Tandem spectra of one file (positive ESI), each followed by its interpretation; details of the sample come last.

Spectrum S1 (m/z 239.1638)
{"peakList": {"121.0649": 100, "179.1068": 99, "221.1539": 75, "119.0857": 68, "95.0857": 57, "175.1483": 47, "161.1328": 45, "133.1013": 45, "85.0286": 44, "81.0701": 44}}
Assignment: The ion is C14H23O3+. RT 3.1 min.

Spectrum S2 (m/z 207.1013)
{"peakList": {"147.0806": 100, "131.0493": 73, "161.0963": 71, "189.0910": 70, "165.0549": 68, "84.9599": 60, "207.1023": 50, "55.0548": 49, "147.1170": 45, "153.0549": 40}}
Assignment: The ion is C12H15O3+. RT 3.1 min.

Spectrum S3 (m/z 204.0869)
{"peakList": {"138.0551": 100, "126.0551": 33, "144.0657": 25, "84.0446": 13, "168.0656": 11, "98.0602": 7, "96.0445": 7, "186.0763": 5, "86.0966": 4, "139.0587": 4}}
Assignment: The ion is C8H14NO5+. Likely class: Organooxygen compounds. RT 3.1 min.

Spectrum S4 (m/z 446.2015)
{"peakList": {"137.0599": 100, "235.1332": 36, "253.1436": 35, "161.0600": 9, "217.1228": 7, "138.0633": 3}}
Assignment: Ion C20H32NO10+, likely [M+NH4]+ of C20H28O10; structure open. RT 3.1 min.

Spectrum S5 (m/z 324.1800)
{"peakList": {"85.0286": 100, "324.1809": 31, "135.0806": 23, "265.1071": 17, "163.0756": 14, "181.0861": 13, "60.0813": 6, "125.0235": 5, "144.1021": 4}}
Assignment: The ion is C17H26NO5+. Likely class: Fatty Acyls. RT 3.1 min.

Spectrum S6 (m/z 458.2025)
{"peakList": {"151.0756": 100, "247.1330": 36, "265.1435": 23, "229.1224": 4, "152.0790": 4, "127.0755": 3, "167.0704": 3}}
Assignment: Ion C21H32NO10+, likely [M+NH4]+ of C21H28O10; structure open. RT 3.1 min.
Possible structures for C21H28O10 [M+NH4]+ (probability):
gamma-CEHC glucuronide, Cc1c(OC2OC(C(=O)O)C(O)C(O)C2O)cc2c(c1C)OC(C)(CCC(=O)O)CC2 (0.45)
something else (0.55)

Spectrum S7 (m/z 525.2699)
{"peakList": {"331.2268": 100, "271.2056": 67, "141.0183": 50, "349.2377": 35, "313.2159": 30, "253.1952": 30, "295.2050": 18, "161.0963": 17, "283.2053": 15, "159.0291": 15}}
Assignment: The ion is C27H41O10+. RT 3.1 min.

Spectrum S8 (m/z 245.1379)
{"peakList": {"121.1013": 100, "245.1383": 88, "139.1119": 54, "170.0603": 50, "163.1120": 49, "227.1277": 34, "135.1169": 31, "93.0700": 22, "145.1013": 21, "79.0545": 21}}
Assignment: The ion is C12H21O5+. RT 3.1 min.

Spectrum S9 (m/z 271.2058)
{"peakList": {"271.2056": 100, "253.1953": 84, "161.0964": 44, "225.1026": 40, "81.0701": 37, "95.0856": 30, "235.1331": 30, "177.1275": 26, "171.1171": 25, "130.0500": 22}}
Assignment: The ion is C19H27O+. Possibly an in-source product of S7. RT 3.1 min.

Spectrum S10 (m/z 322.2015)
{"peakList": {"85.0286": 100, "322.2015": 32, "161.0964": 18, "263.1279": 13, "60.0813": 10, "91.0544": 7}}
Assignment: The ion is C18H28NO4+. RT 3.1 min.

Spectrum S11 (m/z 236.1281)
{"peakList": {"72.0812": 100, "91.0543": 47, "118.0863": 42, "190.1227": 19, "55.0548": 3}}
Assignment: C13H17NO3, [M+H]+, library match (level 2). SMILES CC(C)C(NC(=O)Cc1ccccc1)C(=O)O. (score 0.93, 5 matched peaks). RT 3.1 min.

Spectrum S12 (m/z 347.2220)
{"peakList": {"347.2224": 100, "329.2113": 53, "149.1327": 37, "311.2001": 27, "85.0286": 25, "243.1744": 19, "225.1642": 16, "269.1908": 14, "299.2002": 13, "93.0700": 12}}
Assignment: Ion C21H31O4+, likely [M+H]+ of C21H30O4; structure open. RT 3.1 min.
Possible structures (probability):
Tetrahydrocortisone, CC12CCC(O)CC1CCC1C2C(=O)CC2(C)C1CCC2(O)C(=O)CO as [M+H-H2O]+ (0.19)
CC12CCCC=C1CCC1C2C(=O)CC2(C)C1CCC2(O)C(=O)CO as [M+H]+ (0.09)
21-hydroxy-5beta-pregnane-3,11,20-trione, CC12CC(=O)C3C(CCC4CC(=O)CCC43C)C1CCC2C(=O)CO as [M+H]+ (0.06)
something else (0.66)

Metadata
Sample origin: Homo sapiens
Mass spectrometer: Q Exactive
Preparation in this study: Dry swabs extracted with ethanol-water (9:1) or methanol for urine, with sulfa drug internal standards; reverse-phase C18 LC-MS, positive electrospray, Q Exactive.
Extract: methanol
Method: C18 positive ESI, Q Exactive
Clinical group: healthy
Material: urine
Dataset: Amerindians UrbanizationGradient
